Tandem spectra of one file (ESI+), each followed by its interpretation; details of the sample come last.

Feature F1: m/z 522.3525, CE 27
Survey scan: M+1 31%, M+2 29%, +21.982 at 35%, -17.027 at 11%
104.1063	10	C5H14NO+
184.0719	100	C5H15NO4P+
522.3511	5	C26H53NO7P+ (precursor)
Result: Composition C26H53NO7P+; not identified further. Retention 5.2 min.

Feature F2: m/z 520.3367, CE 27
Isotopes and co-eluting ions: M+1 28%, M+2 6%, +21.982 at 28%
104.1063	8	C5H14NO+
184.0719	100	C5H15NO4P+
520.3337	4	C26H51NO7P+ (precursor)
Result: LPC 18:2, C26H50NO7P, [M+H]+; lysophosphatidylcholine by its class-specific fragments. Retention 5.2 min.

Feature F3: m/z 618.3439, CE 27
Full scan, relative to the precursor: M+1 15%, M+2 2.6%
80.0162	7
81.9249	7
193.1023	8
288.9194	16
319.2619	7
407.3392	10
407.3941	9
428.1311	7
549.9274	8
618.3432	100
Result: Unassigned. Retention 5.2 min.

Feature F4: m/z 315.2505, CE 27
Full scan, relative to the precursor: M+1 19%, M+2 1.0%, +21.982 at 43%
81.0694	13	C6H9+
93.0694	7	C7H9+
95.0850	6	C7H11+
97.0642	6	C6H9O+
97.1007	6	C7H13+
107.0849	6	C8H11+
111.1162	6	C8H15+
121.1004	61	C9H13+ (loss of C9H22O4)
131.0846	6	C10H11+ (loss of C8H24O4)
139.1108	100	C9H15O+ (loss of C9H20O3)
149.0951	14	C10H13O+ (loss of C8H22O3)
157.1212	11	C9H17O2+ from *CCCCC(=O)OCCCC
167.1055	8	C10H15O2+ (loss of C8H20O2)
185.1159	28	C10H17O3+ (loss of C8H18O)
203.1262	81	C10H19O4+ (loss of C8H16)
259.1882	7	C14H27O4+ from *OC(=O)CCCCCCCCC(=O)OCCCC
Result: [M+H]+, C18H34O4, CCCCOC(=O)CCCCCCCCC(=O)OCCCC, Dibutyl sebacate [level 2] Stereochemistry is not determined. Retention 5.3 min.

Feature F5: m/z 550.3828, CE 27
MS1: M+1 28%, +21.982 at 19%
184.0720	100	C5H15NO4P+
Result: [M+H]+ of LPC 20:1, C28H56NO7P. Retention 5.3 min.

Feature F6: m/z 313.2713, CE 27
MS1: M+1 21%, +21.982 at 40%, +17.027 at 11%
81.0694	74	C6H9+
83.0851	74	C6H11+
85.1007	17	C6H13+
93.0695	20	C7H9+
95.0850	88	C7H11+
97.0640	13	C6H9O+
97.1006	100	C7H13+
99.0799	16	C6H11O+
105.0690	14	C8H9+
107.0849	26	C8H11+
109.1005	78	C8H13+
111.1161	44	C8H15+
119.0848	14	C9H11+ (loss of C10H26O3)
121.1004	42	C9H13+ (loss of C10H24O3)
123.1160	46	C9H15+ (loss of C10H22O3)
127.1109	47	C8H15O+ (loss of C11H22O2)
133.1003	33	C10H13+ (loss of C9H24O3)
135.1158	15	C10H15+ (loss of C9H22O3)
137.0950	12	C9H13O+ (loss of C10H24O2)
137.1316	24	C10H17+ (loss of C9H20O3)
141.1263	42	C9H17O+ (loss of C10H20O2)
147.1158	33	C11H15+ (loss of C8H22O3)
149.1313	24	C11H17+ (loss of C8H20O3)
151.1107	15	C10H15O+ (loss of C9H22O2)
155.1417	14	C10H19O+ (loss of C9H18O2)
161.1313	28	C12H17+ (loss of C7H20O3)
163.1470	20	C12H19+ (loss of C7H18O3)
165.1263	17	C11H17O+ (loss of C8H20O2)
175.1470	20
235.2405	18	C17H31+ (loss of C2H6O3)
245.2248	34	C18H29+ (loss of CH8O3)
253.2506	21	C17H33O+ (loss of C2H4O2)
263.2351	28	C18H31O+ (loss of CH6O2)
281.2454	13	C18H33O2+ (loss of CH4O)
299.2554	19	C18H35O3+ (loss of CH2)
313.2703	15	C19H37O3+ (precursor)
Result: Composition C19H37O3+; not identified further. Retention 5.3 min.
Possible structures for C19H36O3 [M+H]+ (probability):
CCCCCCCCC1OC1CCCCCCCC(=O)OC, p=14%
none of these, p=86%

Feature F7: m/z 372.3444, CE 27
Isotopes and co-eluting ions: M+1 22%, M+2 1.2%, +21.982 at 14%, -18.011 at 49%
88.0752	100	C4H10NO+
106.0856	26	C4H12NO2+
311.2920	63	C20H39O2+ (loss of C2H7NO)
372.3444	38	C22H46NO3+ (precursor)
Result: Likely formula C22H45NO3 ([M+H]+, ion C22H46NO3+). Retention 5.3 min.
Possible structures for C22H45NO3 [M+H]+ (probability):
2-(2-hydroxyethylamino)ethyl octadecanoate, CCCCCCCCCCCCCCCCCC(=O)OCCNCCO, p=19%
N,N-bis(2-hydroxyethyl)octadecanamide, CCCCCCCCCCCCCCCCCC(=O)N(CCO)CCO, p=16%
none of these, p=65%

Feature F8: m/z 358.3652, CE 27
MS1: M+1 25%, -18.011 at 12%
88.0752	1
106.0857	1
340.3557	3	C22H46NO+ (loss of H2O)
358.3651	100	C22H48NO2+ (precursor)
Result: Composition C22H48NO2+; not identified further. Retention 5.3 min.

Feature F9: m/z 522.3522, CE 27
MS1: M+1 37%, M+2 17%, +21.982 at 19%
104.1063	10	C5H14NO+
184.0719	100	C5H15NO4P+
522.3500	5	C26H53NO7P+ (precursor)
Result: Composition C26H53NO7P+; not identified further. Retention 5.3 min.

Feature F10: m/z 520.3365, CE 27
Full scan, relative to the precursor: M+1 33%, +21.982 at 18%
104.1063	8	C5H14NO+
184.0719	100	C5H15NO4P+
Result: lysophosphatidylcholine; LPC 18:2; C26H50NO7P; [M+H]+. The chain is known only by its carbons and double bonds. Retention 5.3 min.

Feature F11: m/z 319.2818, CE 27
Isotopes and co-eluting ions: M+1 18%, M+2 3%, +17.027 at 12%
83.0849	19	C6H11+
85.1006	51	C6H13+
97.1004	12	C7H13+
103.0747	100	C5H11O2+
133.1001	14	C10H13+ (loss of C8H26O4)
195.1502	6
205.1056	7
235.0053	7
254.2880	7
Result: Likely formula C18H38O4 ([M+H]+, ion C18H39O4+). Retention 5.3 min.
Possible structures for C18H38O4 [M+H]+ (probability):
1-[2-[2-(2-methoxyethoxy)ethoxy]ethoxy]undecane, CCCCCCCCCCCOCCOCCOCCOC, p=11%
none of these, p=89%

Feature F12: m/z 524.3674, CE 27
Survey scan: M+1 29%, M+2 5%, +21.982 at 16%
104.1063	60	C5H14NO+
184.0719	100	C5H15NO4P+
506.3568	16	C26H53NO6P+ (loss of H2O)
524.3672	28	C26H55NO7P+ (precursor)
Result: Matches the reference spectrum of LPC 18:0: C26H54NO7P, ion [M+H]+. Retention 5.4 min.

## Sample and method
Organism: Helicoverpa armigera
Mass spectrometer: Thermo Fusion Tribrid Orbitrap
Sample metadata: material: whole larvae; time: late response (48 h); treatment: artificial diet (control); medium: artificial diet; method: positive mode; chromatography: Reversed phase; ACQUITY UPLC HSS T3 (100 x 2.1mm,1.8um)
Study: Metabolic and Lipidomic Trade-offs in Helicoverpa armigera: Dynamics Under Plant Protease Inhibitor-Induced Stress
